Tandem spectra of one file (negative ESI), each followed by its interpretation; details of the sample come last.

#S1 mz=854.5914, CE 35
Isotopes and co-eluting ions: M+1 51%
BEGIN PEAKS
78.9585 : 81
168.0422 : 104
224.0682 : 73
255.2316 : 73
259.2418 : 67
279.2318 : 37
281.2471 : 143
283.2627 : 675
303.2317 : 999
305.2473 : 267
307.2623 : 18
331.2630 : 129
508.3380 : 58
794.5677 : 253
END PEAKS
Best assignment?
phosphatidylcholine; PC 18:0_20:4; C46H84NO8P; [M+HCOO]-. Chain lengths come from the fragments; sn-positions and double-bond positions are open. Retention 13.2 min.
Fragment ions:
- m/z 78.9585 O3P-
- m/z 168.0422 C4H11NO4P-
- m/z 224.0682 C7H15NO5P-
- m/z 255.2316 C16H31O2-
- m/z 259.2418 C19H31-
- m/z 281.2471 C18H33O2-
- m/z 283.2627 C18H35O2-
- m/z 303.2317 C20H31O2-
- m/z 305.2473 C20H33O2-
- m/z 331.2630 C22H35O2-
- m/z 508.3380 C25H51NO7P-
- m/z 794.5677 C45H81NO8P- (loss of C2H4O2)

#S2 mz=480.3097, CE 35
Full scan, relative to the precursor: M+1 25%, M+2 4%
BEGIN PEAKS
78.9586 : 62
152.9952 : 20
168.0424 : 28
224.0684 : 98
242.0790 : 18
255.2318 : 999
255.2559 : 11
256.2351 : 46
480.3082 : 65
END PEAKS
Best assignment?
Composition C23H47NO7P-; not identified further. (p = 1.00). Retention 13.2 min.
Fragment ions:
- m/z 78.9586 O3P-
- m/z 224.0684 C7H15NO5P-
- m/z 255.2318 C16H31O2-
- m/z 480.3082 C23H47NO7P- (precursor)

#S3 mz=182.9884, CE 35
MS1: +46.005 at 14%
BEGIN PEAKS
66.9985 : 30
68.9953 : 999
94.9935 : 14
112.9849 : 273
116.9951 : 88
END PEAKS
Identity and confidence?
Composition C3HF6O2-; not identified further. (p = 0.92). Retention 12.2 min.
Fragment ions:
- m/z 68.9953 CF3-
- m/z 112.9849 C2F3O2- (loss of CHF3)

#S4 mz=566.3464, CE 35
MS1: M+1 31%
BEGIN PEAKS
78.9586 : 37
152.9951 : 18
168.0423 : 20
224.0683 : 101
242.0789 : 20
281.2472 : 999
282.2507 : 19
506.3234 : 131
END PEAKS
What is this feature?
Lipid: LPC 18:1 (C26H52NO7P, [M+HCOO]-). The chain is known only by its carbons and double bonds. Retention 13.4 min.
Fragment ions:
- m/z 224.0683 C7H15NO5P-
- m/z 281.2472 C18H33O2-
- m/z 506.3234 C25H49NO7P- (loss of C2H4O2)

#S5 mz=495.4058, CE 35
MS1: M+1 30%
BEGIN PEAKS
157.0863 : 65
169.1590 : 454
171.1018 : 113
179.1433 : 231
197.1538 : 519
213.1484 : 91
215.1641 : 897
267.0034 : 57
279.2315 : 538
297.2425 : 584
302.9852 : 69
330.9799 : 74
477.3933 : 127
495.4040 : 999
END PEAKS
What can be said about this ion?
Composition C30H55O5-; not identified further. (p = 1.00). Retention 11.9 min.
Fragment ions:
- m/z 157.0863 C8H13O3-
- m/z 169.1590 C11H21O-
- m/z 171.1018 C9H15O3-
- m/z 179.1433 C12H19O-
- m/z 197.1538 C12H21O2-
- m/z 213.1484 C12H21O3-
- m/z 215.1641 C12H23O3-
- m/z 279.2315 C18H31O2-
- m/z 297.2425 C18H33O3-
- m/z 477.3933 C30H53O4- (loss of H2O)
- m/z 495.4040 C30H55O5- (precursor)

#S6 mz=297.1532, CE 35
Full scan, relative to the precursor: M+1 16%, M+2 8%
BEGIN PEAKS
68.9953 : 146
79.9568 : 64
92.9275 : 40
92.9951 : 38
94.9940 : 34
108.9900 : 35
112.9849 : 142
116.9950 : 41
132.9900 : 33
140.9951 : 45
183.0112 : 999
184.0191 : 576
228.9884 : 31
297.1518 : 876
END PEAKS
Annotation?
Likely formula C16H26O3S ([M-H]-, ion C16H25O3S-). (p = 0.98). Retention 12.9 min.
Fragment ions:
- m/z 183.0112 C8H7O3S-
- m/z 184.0191 C8H8O3S-•
- m/z 297.1518 C16H25O3S- (precursor)
Candidates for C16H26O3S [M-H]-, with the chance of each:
- 4-decan-2-ylbenzenesulfonic acid, CCCCCCCCC(C)c1ccc(S(=O)(=O)O)cc1 0.06
- 4-decan-3-ylbenzenesulfonic acid, CCCCCCCC(CC)c1ccc(S(=O)(=O)O)cc1 0.04
- none of these 0.90

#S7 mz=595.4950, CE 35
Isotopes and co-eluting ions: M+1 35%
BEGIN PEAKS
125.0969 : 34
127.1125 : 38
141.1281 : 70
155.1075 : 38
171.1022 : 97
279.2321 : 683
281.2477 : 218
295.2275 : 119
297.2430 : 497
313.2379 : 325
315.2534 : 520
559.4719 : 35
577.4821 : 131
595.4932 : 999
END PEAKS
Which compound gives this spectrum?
Composition C36H67O6-; not identified further. Likely class: Fatty Acyls. (p = 0.98). Retention 12.2 min.
Fragment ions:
- m/z 125.0969 C8H13O-
- m/z 127.1125 C8H15O-
- m/z 141.1281 C9H17O-
- m/z 155.1075 C9H15O2-
- m/z 171.1022 C9H15O3-
- m/z 279.2321 C18H31O2-
- m/z 281.2477 C18H33O2-
- m/z 297.2430 C18H33O3-
- m/z 559.4719 C36H63O4- (loss of 2 H2O)
- m/z 577.4821 C36H65O5- (loss of H2O)
- m/z 595.4932 C36H67O6- (precursor)

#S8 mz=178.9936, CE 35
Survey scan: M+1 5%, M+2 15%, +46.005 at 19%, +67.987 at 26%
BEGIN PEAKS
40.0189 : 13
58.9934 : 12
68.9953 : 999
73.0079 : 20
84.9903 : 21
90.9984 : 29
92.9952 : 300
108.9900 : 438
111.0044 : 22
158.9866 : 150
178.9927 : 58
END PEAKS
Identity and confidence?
Composition C4HF6O-; not identified further. (p = 0.98). Retention 11.5 min.
Fragment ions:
- m/z 68.9953 CF3-
- m/z 92.9952 C3F3- (loss of CHF3O)
- m/z 108.9900 C3F3O- (loss of CHF3)
- m/z 158.9866 C4F5O- (loss of HF)
- m/z 178.9927 C4HF6O- (precursor)

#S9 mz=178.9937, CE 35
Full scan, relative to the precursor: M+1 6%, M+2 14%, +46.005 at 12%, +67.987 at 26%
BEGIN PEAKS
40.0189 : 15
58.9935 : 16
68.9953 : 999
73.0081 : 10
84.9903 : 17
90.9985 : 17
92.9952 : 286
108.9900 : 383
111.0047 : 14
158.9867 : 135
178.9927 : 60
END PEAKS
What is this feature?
Composition C4HF6O-; not identified further. (p = 0.98). Retention 12.1 min.
Fragment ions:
- m/z 68.9953 CF3-
- m/z 92.9952 C3F3- (loss of CHF3O)
- m/z 108.9900 C3F3O- (loss of CHF3)
- m/z 158.9867 C4F5O- (loss of HF)
- m/z 178.9927 C4HF6O- (precursor)

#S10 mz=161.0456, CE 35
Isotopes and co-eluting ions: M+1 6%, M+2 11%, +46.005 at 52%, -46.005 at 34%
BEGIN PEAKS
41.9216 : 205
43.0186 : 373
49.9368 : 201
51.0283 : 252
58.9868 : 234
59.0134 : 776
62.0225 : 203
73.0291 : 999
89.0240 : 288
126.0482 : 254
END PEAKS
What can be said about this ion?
Composition C6H9O5-; not identified further. (p = 0.98). Retention 14.9 min.
Fragment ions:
- m/z 43.0186 C2H3O-
- m/z 59.0134 C2H3O2-
- m/z 73.0291 C3H5O2- (loss of C3H4O3)
- m/z 89.0240 C3H5O3- (loss of C3H4O2)

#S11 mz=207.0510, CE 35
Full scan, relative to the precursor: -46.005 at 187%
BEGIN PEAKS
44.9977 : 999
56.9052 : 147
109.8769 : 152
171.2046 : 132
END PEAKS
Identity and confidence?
Composition C7H11O7-; not identified further. (p = 0.98). Retention 15.0 min.
Fragment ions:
- m/z 44.9977 CHO2-

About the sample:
Organism: Homo sapiens
Instrument: Thermo Orbitrap Fusion Lumos Tribrid
Study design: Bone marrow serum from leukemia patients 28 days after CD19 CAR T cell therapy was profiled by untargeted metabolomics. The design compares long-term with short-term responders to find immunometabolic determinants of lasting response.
Treatment: CD19 CAR T cell therapy
Time: day 28 after CAR T infusion
Method: reversed-phase negative
Clinical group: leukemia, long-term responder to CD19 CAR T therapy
Material: bone marrow serum
Project: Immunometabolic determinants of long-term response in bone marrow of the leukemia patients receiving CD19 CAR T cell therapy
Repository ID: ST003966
